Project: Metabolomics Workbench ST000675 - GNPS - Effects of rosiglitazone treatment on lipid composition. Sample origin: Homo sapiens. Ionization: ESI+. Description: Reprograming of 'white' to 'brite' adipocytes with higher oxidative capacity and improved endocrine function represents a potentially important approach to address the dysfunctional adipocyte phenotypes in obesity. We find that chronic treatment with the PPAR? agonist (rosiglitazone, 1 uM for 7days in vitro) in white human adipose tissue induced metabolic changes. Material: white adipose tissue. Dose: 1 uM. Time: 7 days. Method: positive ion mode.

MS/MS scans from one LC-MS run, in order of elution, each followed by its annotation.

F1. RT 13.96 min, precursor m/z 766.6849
strong (>30%): 766.6904 [C47H92NO6+ (precursor)] 493.4239 [C31H57O4+]
medium (5-30%): 521.4563 [C33H61O4+] 549.4854 [C35H65O4+] 495.4422 [C31H59O4+] 467.4097 [C29H55O4+] 523.4718 [C33H63O4+] 551.5047 [C35H67O4+] 577.5090 [C36H67NO4+•]
weak (<5%): 467.4349
ID: Ion C47H92NO6+, likely [M+NH4]+ of C47H88O6; structure open. Class: Glycerolipids. Confidence 0.98.

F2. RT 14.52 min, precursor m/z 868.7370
strong (>30%): 868.7378 [C55H98NO6+ (precursor)]
medium (5-30%): 581.5393 580.5327 [C36H70NO4+] 573.4780 [C36H63NO4+•]
weak (<5%): 579.5327 [C37H71O4+] 597.4864 [C39H65O4+] 571.4705 [C37H63O4+] 595.5523 594.5503 [C37H72NO4+] 567.5229
ID: Ion formula C55H98NO6+; adduct and structure open. Confidence 0.92.

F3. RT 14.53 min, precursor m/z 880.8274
strong (>30%): 880.8227 579.5331 [C37H71O4+] 607.5645 [C39H75O4+]
medium (5-30%): 551.5008 [C35H67O4+]
weak (<5%): 606.5513 578.5204 580.5363 581.5397
ID: [M+NH4]+ of TG 52:0, C55H106O6 (rule-based lipid annotation).

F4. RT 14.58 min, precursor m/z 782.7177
strong (>30%): 782.7197 [C48H96NO6+ (precursor)] 509.4532 523.4700 [C33H63O4+] 537.4833
medium (5-30%): 551.4937 565.5226 [C36H69O4+]
weak (<5%): 495.4395 [C31H59O4+] 747.6290 747.6511 723.5283
ID: triacylglycerol; TG 45:0; C48H92O6; [M+NH4]+.

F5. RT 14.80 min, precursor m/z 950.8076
strong (>30%): 950.8138 [C59H109NNaO6+ (precursor)]
medium (5-30%): 651.5320 [C41H72NaO4+] 601.5190 603.5296 [C37H72NaO4+] 933.7866 [C59H106NaO6+]
weak (<5%): 653.5436 882.7458 933.8130 [C59H108NNaO5+•] 88.1128 [C5H14N+] 933.7589
ID: Ion formula C59H109NNaO6+; adduct and structure open. This ion alone may not settle the call. Confidence 0.94.

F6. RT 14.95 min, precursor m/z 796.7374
strong (>30%): 523.4706 [C33H63O4+] 796.7368 [C49H98NO6+ (precursor)] 551.5021 [C35H67O4+]
ID: Ion C49H98NO6+, likely [M+NH4]+ of C49H94O6; structure open. Confidence 0.97.

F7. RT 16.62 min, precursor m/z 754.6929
strong (>30%): 754.6917 [C46H92NO6+ (precursor)] 509.4569 [C32H61O4+] 495.4413 [C31H59O4+] 481.4265 [C30H57O4+]
medium (5-30%): 537.4875 [C34H65O4+] 523.4738 [C33H63O4+] 467.4062 551.5075 [C35H67O4+]
weak (<5%): 737.4083 239.2425
ID: Lipid: TG 43:0 (C46H88O6, [M+NH4]+).

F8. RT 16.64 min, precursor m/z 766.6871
strong (>30%): 766.6873 [C47H92NO6+ (precursor)]
medium (5-30%): 493.4235 [C31H57O4+] 521.4617 549.4878 [C35H65O4+] 467.4078 [C29H55O4+] 495.4384 [C31H59O4+] 523.4741 [C33H63O4+] 577.5178 [C37H69O4+] 551.5013 [C35H67O4+] 581.5388
ID: The ion is best explained as C47H92NO6+.

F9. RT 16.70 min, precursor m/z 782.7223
strong (>30%): 782.7198 [C48H96NO6+ (precursor)] 509.4565 [C32H61O4+] 537.4856 [C34H65O4+] 523.4714 [C33H63O4+]
weak (<5%): 551.5033 [C35H67O4+] 495.4396 [C31H59O4+] 565.5201 [C36H69O4+]
ID: triacylglycerol; TG 45:0; C48H92O6; [M+NH4]+.

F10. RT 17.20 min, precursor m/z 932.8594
strong (>30%): 932.8571 [C59H114NO6+ (precursor)]
medium (5-30%): 633.5771 603.5321 [C39H71O4+] 605.5457 631.5673 [C41H75O4+]
weak (<5%): 635.5871 632.5686 659.6072 604.5381 577.5190 [C37H69O4+]
ID: Precursor ion composition C59H114NO6+; no structure assigned.
